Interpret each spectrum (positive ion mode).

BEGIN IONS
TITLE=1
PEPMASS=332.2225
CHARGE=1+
85.0650 999 C5H9O+
113.0599 121 C6H9O2+
177.1277 121 C12H17O+ loss of C8H13NO2
205.1227 240 C13H17O2+ loss of C7H13NO
209.0811 116
223.1330 155 C13H19O3+ loss of C7H11N
230.1544 158 C15H20NO+ loss of C5H10O2
233.1176 103 C14H17O3+ loss of C6H13N
237.1489 117 C14H21O3+ loss of C6H9N
248.1650 628 C15H22NO2+ loss of C5H8O
251.1281 93
265.1439 179
283.1544 115
332.2227 920 C20H30NO3+ precursor
END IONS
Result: Ion formula C20H30NO3+; adduct and structure open. (p = 1.00). RT 509 s.

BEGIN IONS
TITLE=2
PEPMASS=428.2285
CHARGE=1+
99.0443 401 C5H7O2+
241.1230 384
255.1385 588
273.1491 429
283.1335 779 C18H19O3+ loss of C3H15NO5
287.1649 373 C18H23O3+ loss of C3H11NO5
301.1441 666 C18H21O4+ loss of C3H13NO4
315.1595 855 C19H23O4+ loss of C2H11NO4
329.1388 530 C19H21O5+ loss of C2H13NO3
333.1703 606 C19H25O5+ loss of C2H9NO3
343.1545 447 C20H23O5+ loss of CH11NO3
361.1652 895 C20H25O6+ loss of CH9NO2
379.1758 840 C20H27O7+ loss of CH7NO
393.1915 999 C21H29O7+ loss of H2O + NH3
END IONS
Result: C21H34NO8+; most likely C21H30O8 as [M+NH4]+. No structure assigned. (p = 0.98). RT 510 s.

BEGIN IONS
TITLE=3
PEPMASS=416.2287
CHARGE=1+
89.0599 471 C4H9O2+
151.0968 454 C6H15O4+
161.0965 459 C11H13O+
229.1230 453
275.1284 631
285.1494 447 C18H21O3+ loss of C2H13NO5
289.1441 857 C17H21O4+ loss of C3H13NO4
317.1388 944 C18H21O5+ loss of C2H13NO3
317.1756 476 C19H25O4+ loss of CH9NO4
319.2850 496
321.1703 590 C18H25O5+ loss of C2H9NO3
349.1652 999 C19H25O6+ loss of CH9NO2
367.1389 439
367.1762 641 C19H27O7+ loss of CH7NO
END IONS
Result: C20H34NO8+; most likely C20H30O8 as [M+NH4]+. No structure assigned. (p = 0.95). RT 511 s.

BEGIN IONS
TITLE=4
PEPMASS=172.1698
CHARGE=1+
109.1014 6
116.1072 178 C6H14NO+ loss of C4H8
130.1593 172 C8H20N+ loss of C2H2O
172.1698 999 C10H22NO+ precursor
END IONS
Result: C10H22NO+; most likely C10H21NO as [M+H]+. No structure assigned. (p = 0.98). RT 513 s.
Structure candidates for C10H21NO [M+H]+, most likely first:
N,N-Dibutylacetamide, CCCCN(CCCC)C(C)=O, p=0.17
other, p=0.83

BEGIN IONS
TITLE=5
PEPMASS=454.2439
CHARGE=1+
107.0857 491 C8H11+
281.1540 503
299.1646 538
309.1491 541 C20H21O3+ loss of C3H15NO5
327.1599 665 C20H23O4+ loss of C3H13NO4
341.1758 627 C21H25O4+ loss of C2H11NO4
345.1703 564 C20H25O5+ loss of C3H11NO3
359.1487 496 C20H23O6+ loss of C3H13NO2
359.1864 940 C21H27O5+ loss of C2H9NO3
377.1558 524
387.1808 999 C22H27O6+ loss of CH9NO2
405.1534 581
405.1923 798 C22H29O7+ loss of CH7NO
419.2102 992
END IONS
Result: C23H36NO8+; most likely C23H32O8 as [M+NH4]+. No structure assigned. (p = 0.94). RT 514 s.

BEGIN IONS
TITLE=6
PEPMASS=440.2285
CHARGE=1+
285.1492 512
299.1645 409 C19H23O3+ loss of C3H11NO5
313.1439 646 C19H21O4+ loss of C3H13NO4
324.1425 647
327.1594 425 C20H23O4+ loss of C2H11NO4
331.1542 504 C19H23O5+ loss of C3H11NO3
345.1701 814 C20H25O5+ loss of C2H9NO3
363.1810 451 C20H27O6+ loss of C2H7NO2
366.1535 996
373.1646 832 C21H25O6+ loss of CH9NO2
391.1764 999 C21H27O7+ loss of CH7NO
398.1794 428
405.1883 894
423.2049 561
END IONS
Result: C22H34NO8+; most likely C22H30O8 as [M+NH4]+. No structure assigned. (p = 0.94). RT 515 s.

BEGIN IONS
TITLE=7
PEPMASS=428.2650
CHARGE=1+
83.0493 266 C5H7O+
95.0492 278 C6H7O+
95.0856 160 C7H11+
107.0856 116 C8H11+
109.0649 229 C7H9O+
123.0805 140 C8H11O+
125.0598 129 C7H9O2+
137.0962 114 C9H13O+
139.1118 120 C9H15O+
140.1071 113 C8H14NO+
157.0863 182 C8H13O3+
165.0912 999 C10H13O2+
197.1173 582 C11H17O3+
214.1440 122 C11H20NO3+
END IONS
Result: Ion formula C22H38NO7+; adduct and structure open. (p = 1.00). RT 516 s.

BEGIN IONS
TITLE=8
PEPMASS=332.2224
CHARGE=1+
85.0650 777 C5H9O+
129.0548 75 C6H9O3+
162.1279 63 C11H16N+ loss of C9H14O3
205.1227 139 C13H17O2+ loss of C7H13NO
219.1385 57 C14H19O2+ loss of C6H11NO
223.1330 89 C13H19O3+ loss of C7H11N
230.1544 102 C15H20NO+ loss of C5H10O2
233.1177 100 C14H17O3+ loss of C6H13N
237.1487 82 C14H21O3+ loss of C6H9N
248.1650 999 C15H22NO2+ loss of C5H8O
251.1281 100
265.1440 266
283.1547 94
332.2230 899 C20H30NO3+ precursor
END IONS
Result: Ion formula C20H30NO3+; adduct and structure open. (p = 1.00). RT 516 s.

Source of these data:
Mass spectrometer: Q Exactive
Study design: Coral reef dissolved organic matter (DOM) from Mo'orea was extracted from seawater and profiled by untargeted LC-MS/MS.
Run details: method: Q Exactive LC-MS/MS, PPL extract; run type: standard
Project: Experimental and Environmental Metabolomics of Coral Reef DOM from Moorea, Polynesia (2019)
